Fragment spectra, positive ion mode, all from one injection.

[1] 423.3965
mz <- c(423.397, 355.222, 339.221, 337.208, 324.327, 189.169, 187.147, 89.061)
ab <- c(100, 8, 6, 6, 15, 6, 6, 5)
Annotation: No annotation. Retention time: 7.1 min.

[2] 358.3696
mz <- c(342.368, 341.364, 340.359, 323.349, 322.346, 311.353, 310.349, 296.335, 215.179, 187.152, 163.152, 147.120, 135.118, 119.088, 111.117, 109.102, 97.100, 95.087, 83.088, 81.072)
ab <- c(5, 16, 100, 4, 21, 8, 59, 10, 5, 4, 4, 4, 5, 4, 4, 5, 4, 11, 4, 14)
ann <- c(NA, NA, "C22H46NO+ (loss of H2O)", NA, NA, NA, "C21H44N+ (loss of CH4O2)", "C20H42N+ (loss of C2H6O2)", NA, NA, NA, NA, "C10H15+", NA, "C8H15+", "C8H13+", NA, "C7H11+", NA, "C6H9+")
Annotation: Ion C22H48NO2+, likely [M+H]+ of C22H47NO2; structure open. Retention time: 7.2 min.

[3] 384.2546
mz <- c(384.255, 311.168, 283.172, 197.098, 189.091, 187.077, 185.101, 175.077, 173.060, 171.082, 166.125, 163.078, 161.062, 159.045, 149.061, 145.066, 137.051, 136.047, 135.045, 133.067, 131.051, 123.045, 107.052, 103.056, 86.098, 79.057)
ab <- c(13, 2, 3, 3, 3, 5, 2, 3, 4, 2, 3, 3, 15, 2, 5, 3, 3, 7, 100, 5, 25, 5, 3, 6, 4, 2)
ann <- c("C24H34NO3+ precursor", "C20H23O3+ (loss of C4H11N)", "C19H23O2+", NA, NA, "C12H11O2+", NA, "C11H11O2+", NA, "C12H11O+", NA, "C10H11O2+", "C10H9O2+", NA, "C9H9O2+", "C10H9O+", NA, NA, "C8H7O2+", "C9H9O+", "C9H7O+", "C7H7O2+", NA, "C8H7+", "C5H12N+", NA)
Annotation: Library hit: guineensine; C24H33NO3; [M+H]+; O1COc2cc(C=CCCCCCCC=CC=CC(=O)NCC(C)C)ccc21. Chain isomers are possible. (Benzodioxoles). Retention time: 7.4 min.

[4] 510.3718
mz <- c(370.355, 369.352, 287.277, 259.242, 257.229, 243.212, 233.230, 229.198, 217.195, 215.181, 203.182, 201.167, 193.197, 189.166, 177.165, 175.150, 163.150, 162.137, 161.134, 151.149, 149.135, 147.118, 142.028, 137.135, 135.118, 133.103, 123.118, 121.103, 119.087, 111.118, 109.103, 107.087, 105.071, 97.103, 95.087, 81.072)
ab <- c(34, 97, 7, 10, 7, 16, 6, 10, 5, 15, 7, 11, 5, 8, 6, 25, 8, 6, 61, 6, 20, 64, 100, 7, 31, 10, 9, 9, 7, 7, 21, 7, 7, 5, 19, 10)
ann <- c(NA, "C27H45+ (*C1CCC2(C)C(=CCC3C2CCC2(C)C(C(C)CCCC(C)C)CCC32)C1)", "C21H35+", "C19H31+", "C19H29+", "C18H27+", "C17H29+", "C17H25+", NA, "C16H23+", "C15H23+", "C15H21+", NA, "C14H21+", NA, "C13H19+", "C12H19+", NA, "C12H17+", "C11H19+", "C11H17+", "C11H15+", "C2H9NO4P+", NA, "C10H15+", "C10H13+", "C9H15+", "C9H13+", "C9H11+", "C8H15+", "C8H13+", "C8H11+", "C8H9+", "C7H13+", "C7H11+", "C6H9+")
Annotation: C29H52NO4P, [M+H]+, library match (level 2). SMILES CC(C)CCCC(C)C1CCC2C3CC=C4CC(OP(=O)(O)OCCN)CCC4(C)C3CCC12C. Retention time: 7.9 min.

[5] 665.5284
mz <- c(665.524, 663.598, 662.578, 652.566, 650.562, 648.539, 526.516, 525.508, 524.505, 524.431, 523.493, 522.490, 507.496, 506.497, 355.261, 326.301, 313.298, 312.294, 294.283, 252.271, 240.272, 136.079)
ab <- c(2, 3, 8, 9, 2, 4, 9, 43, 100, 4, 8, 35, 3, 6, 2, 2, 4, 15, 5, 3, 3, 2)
ann <- c("C35H74N2O7P+ precursor", NA, NA, NA, NA, NA, NA, NA, "C33H66NO3+", NA, NA, "C33H64NO3+", NA, "C33H64NO2+", NA, NA, NA, "C19H38NO2+", "C19H36NO+", NA, NA, NA)
Annotation: Ion C35H74N2O7P+, likely [M+H]+ of C35H73N2O7P; structure open. Class: Organic phosphoric acids and derivatives. Retention time: 8.9 min.

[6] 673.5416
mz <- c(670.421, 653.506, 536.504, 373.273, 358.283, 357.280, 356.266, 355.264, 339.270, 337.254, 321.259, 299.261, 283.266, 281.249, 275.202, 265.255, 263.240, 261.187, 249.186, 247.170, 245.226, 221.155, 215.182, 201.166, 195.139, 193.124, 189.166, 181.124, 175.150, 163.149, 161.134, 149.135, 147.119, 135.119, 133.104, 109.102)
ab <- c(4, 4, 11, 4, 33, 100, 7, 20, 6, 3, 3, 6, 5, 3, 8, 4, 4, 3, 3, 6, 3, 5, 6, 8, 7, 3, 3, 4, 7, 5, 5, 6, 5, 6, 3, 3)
ann <- c(NA, NA, NA, NA, NA, "C24H37O2+", NA, "C24H35O2+", "C24H35O+", NA, NA, "C18H35O3+", "C18H35O2+", NA, "C18H27O2+", NA, "C18H31O+", NA, NA, "C16H23O2+", NA, "C14H21O2+", "C16H23+", "C15H21+", "C12H19O2+", NA, NA, NA, "C13H19+", "C12H19+", "C12H17+", "C11H17+", "C11H15+", "C10H15+", NA, NA)
Annotation: Ion C42H73O6+, likely [M+H]+ of C42H72O6; structure open. Retention time: 9.2 min.

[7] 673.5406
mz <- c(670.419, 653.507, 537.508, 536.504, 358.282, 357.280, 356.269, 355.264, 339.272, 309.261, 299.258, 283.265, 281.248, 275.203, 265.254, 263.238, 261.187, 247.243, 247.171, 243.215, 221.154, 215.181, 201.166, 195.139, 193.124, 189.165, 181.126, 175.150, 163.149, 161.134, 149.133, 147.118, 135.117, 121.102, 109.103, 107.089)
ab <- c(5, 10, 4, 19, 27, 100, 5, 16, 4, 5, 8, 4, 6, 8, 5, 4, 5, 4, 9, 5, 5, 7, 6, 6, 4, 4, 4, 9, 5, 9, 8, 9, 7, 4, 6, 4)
ann <- c(NA, NA, NA, NA, NA, "C24H37O2+", NA, "C24H35O2+", NA, "C23H33+", NA, NA, "C18H33O2+", "C18H27O2+", "C18H33O+", "C18H31O+", "C17H25O2+", NA, "C16H23O2+", "C18H27+", "C14H21O2+", "C16H23+", "C15H21+", "C12H19O2+", NA, "C14H21+", NA, "C13H19+", "C12H19+", "C12H17+", "C11H17+", "C11H15+", "C10H15+", "C9H13+", "C8H13+", NA)
Annotation: Ion C42H73O6+, likely [M+H]+ of C42H72O6; structure open. Class: Steroids and steroid derivatives. Retention time: 9.2 min.

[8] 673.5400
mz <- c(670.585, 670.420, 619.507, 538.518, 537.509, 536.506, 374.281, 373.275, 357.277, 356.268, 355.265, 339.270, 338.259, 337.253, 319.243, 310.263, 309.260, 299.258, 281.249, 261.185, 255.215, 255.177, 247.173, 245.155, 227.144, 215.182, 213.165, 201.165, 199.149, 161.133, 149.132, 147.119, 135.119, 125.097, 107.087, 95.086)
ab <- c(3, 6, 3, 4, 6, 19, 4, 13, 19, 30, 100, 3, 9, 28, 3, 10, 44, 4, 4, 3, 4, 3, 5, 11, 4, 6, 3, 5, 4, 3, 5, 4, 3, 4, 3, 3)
ann <- c(NA, NA, NA, NA, NA, NA, NA, "C24H37O3+", NA, NA, "C24H35O2+", NA, NA, "C24H33O+", NA, NA, "C23H33+", NA, NA, NA, NA, NA, "C16H23O2+", "C16H21O2+", "C16H19O+", "C16H23+", NA, "C15H21+", NA, NA, NA, "C11H15+", NA, NA, NA, NA)
Annotation: Ion C42H73O6+, likely [M+H]+ of C42H72O6; structure open. Class: Steroids and steroid derivatives. Retention time: 9.2 min.
Ranked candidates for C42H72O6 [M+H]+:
- CCCCCCC(O)CCCCCCCCCCC(=O)OC1CCC2(C)C(CCC3C2CC(=O)C2(C)C(C(C)CCC(=O)O)CCC32)C1 (in silico), p=0.09
- CCCCCCCCC=CCCCCCCCC(=O)OC1CCC2(C)C(C1)CC(O)C1C2CC(O)C2(C)C(C(C)CCC(=O)O)CCC12, p=0.07
- not listed, p=0.84

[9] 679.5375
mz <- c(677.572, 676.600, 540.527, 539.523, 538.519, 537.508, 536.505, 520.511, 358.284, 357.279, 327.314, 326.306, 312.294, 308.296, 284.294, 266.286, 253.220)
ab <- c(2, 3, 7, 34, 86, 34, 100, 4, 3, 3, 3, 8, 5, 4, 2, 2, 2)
ann <- c(NA, NA, NA, NA, NA, NA, NA, "C34H66NO2+", NA, NA, NA, "C20H40NO2+", "C19H38NO2+", NA, NA, NA, NA)
Annotation: [M+H]+ of PE-Cer 34:0;O3, C36H75N2O7P. Retention time: 9.3 min.

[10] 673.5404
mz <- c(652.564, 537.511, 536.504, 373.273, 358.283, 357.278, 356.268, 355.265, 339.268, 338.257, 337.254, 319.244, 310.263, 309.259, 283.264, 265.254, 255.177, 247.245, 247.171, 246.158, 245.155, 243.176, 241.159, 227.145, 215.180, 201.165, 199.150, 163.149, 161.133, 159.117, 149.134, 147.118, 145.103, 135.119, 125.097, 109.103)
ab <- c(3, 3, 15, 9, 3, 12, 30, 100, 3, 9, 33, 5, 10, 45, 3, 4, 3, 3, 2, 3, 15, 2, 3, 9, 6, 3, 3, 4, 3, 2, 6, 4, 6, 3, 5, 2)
ann <- c(NA, NA, NA, NA, NA, NA, NA, "C24H35O2+", NA, NA, "C24H33O+", "C24H31+", NA, "C23H33+", NA, "C18H33O+", NA, NA, NA, NA, "C16H21O2+", NA, NA, "C16H19O+", "C16H23+", NA, NA, "C12H19+", NA, NA, "C11H17+", NA, "C11H13+", NA, "C8H13O+", NA)
Annotation: Ion C42H73O6+, likely [M+H]+ of C42H72O6; structure open. Class: Steroids and steroid derivatives. Retention time: 9.3 min.
Ranked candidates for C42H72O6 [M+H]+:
- CCCCCCC(O)CCCCCCCCCCC(=O)OC1CCC2(C)C(CCC3C2CC(=O)C2(C)C(C(C)CCC(=O)O)CCC32)C1 (in silico), p=0.09
- CCCCCCCCC=CCCCCCCCC(=O)OC1CCC2(C)C(C1)CC(O)C1C2CC(O)C2(C)C(C(C)CCC(=O)O)CCC12, p=0.07
- not listed, p=0.84

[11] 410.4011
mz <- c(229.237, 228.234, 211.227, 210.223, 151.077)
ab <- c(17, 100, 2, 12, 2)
ann <- c(NA, "C14H30NO+", NA, "C14H28N+", NA)
Annotation: The ion is C26H52NO2+. Class: Fatty Acyls. Retention time: 9.5 min.

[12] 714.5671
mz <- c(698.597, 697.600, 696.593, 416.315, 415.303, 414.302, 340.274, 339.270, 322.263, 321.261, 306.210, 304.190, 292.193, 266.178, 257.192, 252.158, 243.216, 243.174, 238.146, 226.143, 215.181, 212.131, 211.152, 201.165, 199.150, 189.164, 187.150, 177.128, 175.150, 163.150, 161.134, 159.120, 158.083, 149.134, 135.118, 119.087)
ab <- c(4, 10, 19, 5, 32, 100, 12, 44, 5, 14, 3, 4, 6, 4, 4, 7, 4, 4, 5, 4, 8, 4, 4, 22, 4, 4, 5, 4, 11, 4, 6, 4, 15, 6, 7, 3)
ann <- c(NA, NA, NA, NA, NA, NA, NA, "C24H35O+", NA, "C24H33+", NA, NA, "C17H26NO3+", NA, NA, NA, NA, NA, "C13H20NO3+", NA, "C16H23+", NA, NA, "C15H21+", NA, NA, "C14H19+", NA, "C13H19+", "C12H19+", "C12H17+", NA, "C7H12NO3+", "C11H17+", "C10H15+", NA)
Annotation: Ion C44H76NO6+, likely [M+H]+ of C44H75NO6; structure open. Class: Steroids and steroid derivatives. Retention time: 9.5 min.
Ranked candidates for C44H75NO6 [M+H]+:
- CCCCCCCCC=CCCCCCCCC(=O)OC1CCC2(C)C(CCC3C2CC(O)C2(C)C(C(C)CCC(=O)NCC(=O)O)CCC32)C1 (in silico), p=0.14
- not listed, p=0.86

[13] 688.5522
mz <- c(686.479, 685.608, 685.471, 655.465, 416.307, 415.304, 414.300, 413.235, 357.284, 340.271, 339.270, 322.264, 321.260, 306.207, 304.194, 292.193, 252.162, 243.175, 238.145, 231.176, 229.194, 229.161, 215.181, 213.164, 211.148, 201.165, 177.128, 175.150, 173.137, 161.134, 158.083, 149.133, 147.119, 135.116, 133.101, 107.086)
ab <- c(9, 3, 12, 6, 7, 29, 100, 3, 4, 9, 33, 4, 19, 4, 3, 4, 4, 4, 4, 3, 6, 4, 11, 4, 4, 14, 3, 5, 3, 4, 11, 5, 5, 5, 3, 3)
ann <- c(NA, NA, NA, NA, NA, NA, NA, NA, NA, NA, "C24H35O+", NA, "C24H33+", NA, NA, NA, "C14H22NO3+", NA, NA, NA, NA, NA, "C16H23+", NA, NA, "C15H21+", NA, "C13H19+", NA, "C12H17+", "C7H12NO3+", "C11H17+", "C11H15+", NA, NA, NA)
Annotation: Ion C42H74NO6+, likely [M+H]+ of C42H73NO6; structure open. Class: Steroids and steroid derivatives. Retention time: 9.8 min.
Ranked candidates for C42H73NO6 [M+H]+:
- CCCCCCCCCCCCCCCC(=O)OC1CCC2(C)C(CCC3C2CC(O)C2(C)C(C(C)CCC(=O)NCC(=O)O)CCC32)C1, p=0.45
- not listed, p=0.55

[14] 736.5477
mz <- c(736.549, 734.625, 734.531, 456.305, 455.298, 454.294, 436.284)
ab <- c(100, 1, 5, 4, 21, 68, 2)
ann <- c("C44H75NNaO6+ precursor", NA, NA, NA, NA, "C26H41NNaO4+", NA)
Annotation: Ion C44H75NNaO6+, likely [M+Na]+ of C44H75NO6; structure open. Class: Steroids and steroid derivatives. Retention time: 9.8 min.
Ranked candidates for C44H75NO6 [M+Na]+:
- CCCCCCCCC=CCCCCCCCC(=O)OC1CCC2(C)C(CCC3C2CC(O)C2(C)C(C(C)CCC(=O)NCC(=O)O)CCC32)C1 (in silico), p=0.08
- CCCCCCCCC=CCCCCCCCC(=O)OC1CC2C(CCC3CC(O)CCC32C)C2CCC(C(C)CCC(=O)NCC(=O)O)C12C (in silico), p=0.05
- CCCCCCCCC=CCCCCCCCC(=O)OC1CC2CC(O)CCC2(C)C2CCC3(C)C(C(C)CCC(=O)NCC(=O)O)CCC3C12 (in silico), p=0.03
- not listed, p=0.84

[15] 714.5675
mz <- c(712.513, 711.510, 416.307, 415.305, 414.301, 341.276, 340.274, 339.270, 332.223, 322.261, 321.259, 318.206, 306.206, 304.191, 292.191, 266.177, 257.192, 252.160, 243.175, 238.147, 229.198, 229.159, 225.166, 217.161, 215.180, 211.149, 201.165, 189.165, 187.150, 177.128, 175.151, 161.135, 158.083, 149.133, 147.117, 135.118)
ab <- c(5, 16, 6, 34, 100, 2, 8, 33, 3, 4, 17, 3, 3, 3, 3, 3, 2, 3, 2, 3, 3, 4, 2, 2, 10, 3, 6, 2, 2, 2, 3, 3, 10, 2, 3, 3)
ann <- c(NA, NA, NA, NA, NA, NA, NA, "C24H35O+", NA, NA, "C24H33+", NA, NA, NA, NA, NA, NA, NA, NA, NA, NA, "C16H21O+", NA, NA, "C16H23+", NA, "C15H21+", NA, NA, NA, NA, NA, "C7H12NO3+", NA, NA, NA)
Annotation: Ion C44H76NO6+, likely [M+H]+ of C44H75NO6; structure open. Class: Steroids and steroid derivatives. Retention time: 9.8 min.
Ranked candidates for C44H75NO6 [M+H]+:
- CCCCCCCCC=CCCCCCCCC(=O)OC1CCC2(C)C(CCC3C2CC(O)C2(C)C(C(C)CCC(=O)NCC(=O)O)CCC32)C1 (in silico), p=0.14
- not listed, p=0.86

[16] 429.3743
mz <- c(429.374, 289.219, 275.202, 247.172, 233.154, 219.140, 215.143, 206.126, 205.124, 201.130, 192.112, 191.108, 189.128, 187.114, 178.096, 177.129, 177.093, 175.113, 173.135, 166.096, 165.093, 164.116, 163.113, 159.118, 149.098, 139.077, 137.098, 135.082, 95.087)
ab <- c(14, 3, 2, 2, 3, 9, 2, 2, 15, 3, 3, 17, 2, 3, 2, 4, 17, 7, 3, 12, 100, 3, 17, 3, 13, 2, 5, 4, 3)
ann <- c("C29H49O2+ precursor", NA, NA, NA, NA, "C14H19O2+", NA, NA, "C13H17O2+", NA, NA, "C12H15O2+", NA, NA, NA, NA, "C11H13O2+", "C12H15O+", NA, NA, "C10H13O2+", NA, "C11H15O+", NA, "C10H13O+", NA, "C9H13O+", NA, NA)
Annotation: The ion is C29H49O2+. Class: Prenol lipids. Retention time: 9.9 min.
Ranked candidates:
- Cc1c(C)c2c(c(C)c1O)C=CC(C)(CCCC(C)CCCC(C)CCCC(C)C)O2 as [M+H]+, p=0.12
- Tocopherylquinone, CC1=C(C)C(=O)C(CCC(C)(O)CCCC(C)CCCC(C)CCCC(C)C)=C(C)C1=O as [M+H-H2O]+, p=0.09
- Cc1c(C)c2c(c(C)c1O)CCC(C)(CCCC(C)CCCC(C)CCCC(C)(C)O)O2 as [M+H-H2O]+, p=0.04
- 13-hydroxy-alpha-tocopherol, Cc1c(C)c2c(c(C)c1O)CCC(C)(CCCC(C)CCCC(C)CCCC(C)CO)O2 as [M+H-H2O]+, p=0.03
- not listed, p=0.72

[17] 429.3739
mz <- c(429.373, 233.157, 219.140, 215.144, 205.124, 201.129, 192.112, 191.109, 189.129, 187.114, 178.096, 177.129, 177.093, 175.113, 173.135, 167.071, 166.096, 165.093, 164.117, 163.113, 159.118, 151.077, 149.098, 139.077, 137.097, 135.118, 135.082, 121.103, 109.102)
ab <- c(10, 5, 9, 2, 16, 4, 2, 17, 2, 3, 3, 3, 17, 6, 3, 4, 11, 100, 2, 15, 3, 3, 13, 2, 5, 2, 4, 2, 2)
ann <- c("C29H49O2+ precursor", "C15H21O2+", "C14H19O2+", NA, "C13H17O2+", "C14H17O+", NA, "C12H15O2+", NA, NA, NA, NA, "C11H13O2+", "C12H15O+", NA, NA, NA, "C10H13O2+", NA, "C11H15O+", NA, NA, "C10H13O+", NA, "C9H13O+", NA, "C9H11O+", NA, NA)
Annotation: The ion is C29H49O2+. Class: Prenol lipids. Retention time: 9.9 min.
Ranked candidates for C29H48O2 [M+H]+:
- Cc1c(C)c2c(c(C)c1O)CCC(C)(C=CCC(C)CCCC(C)CCCC(C)C)O2, p=0.26
- not listed, p=0.74

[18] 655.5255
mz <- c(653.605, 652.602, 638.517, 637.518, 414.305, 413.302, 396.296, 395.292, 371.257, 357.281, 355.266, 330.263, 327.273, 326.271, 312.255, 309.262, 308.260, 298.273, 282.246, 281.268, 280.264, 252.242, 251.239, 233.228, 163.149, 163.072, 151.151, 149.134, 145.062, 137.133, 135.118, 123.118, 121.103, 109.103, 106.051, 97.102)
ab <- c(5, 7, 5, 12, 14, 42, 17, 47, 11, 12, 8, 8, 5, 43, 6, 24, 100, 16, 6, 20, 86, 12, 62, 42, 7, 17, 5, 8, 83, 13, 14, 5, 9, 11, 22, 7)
ann <- c(NA, NA, NA, "C37H69N2O6+ (loss of H2O)", NA, "C22H41N2O5+", NA, "C22H39N2O4+", "C19H35N2O5+", NA, "C24H35O2+", NA, NA, "C19H36NO3+", "C18H34NO3+", NA, "C19H34NO2+", NA, "C17H32NO2+", NA, "C18H34NO+", NA, "C17H31O+", "C17H29+", "C12H19+", "C5H11N2O4+", NA, "C11H17+", "C5H9N2O3+", "C10H17+", "C10H15+", "C9H15+", "C9H13+", "C8H13+", "C3H8NO3+", "C7H13+")
Annotation: Ion C37H71N2O7+, likely [M+H]+ of C37H70N2O7; structure open. Class: Carboxylic acids and derivatives. Retention time: 10.0 min.
Ranked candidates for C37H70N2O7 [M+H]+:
- CC(C)CCCCCCCCCCCC(=O)OC(CCCCCCCCCCCC(C)C)CC(=O)NCC(=O)NC(CO)C(=O)O, p=0.49
- NAGlySer 15:0/17:0, CCCCCCCCCCCCCCC(=O)OC(CCCCCCCC)CCCCCCCC(=O)NCC(=O)NC(CO)C(=O)O, p=0.05
- not listed, p=0.46

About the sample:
Source: Homo sapiens
Mass spectrometer: maXis
Preparation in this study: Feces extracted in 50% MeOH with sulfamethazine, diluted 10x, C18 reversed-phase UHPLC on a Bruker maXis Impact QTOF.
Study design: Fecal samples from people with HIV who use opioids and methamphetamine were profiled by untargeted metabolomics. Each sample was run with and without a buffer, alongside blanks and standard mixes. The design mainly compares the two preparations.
Method: C18 RP-UHPLC, Bruker maXis Impact
Clinical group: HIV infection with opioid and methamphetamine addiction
Extract: 50% methanol
Treatment: no buffer
Material: feces
Study: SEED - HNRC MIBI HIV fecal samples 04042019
Keywords: CMI, SEED, HIV, fecal, Human
Accession: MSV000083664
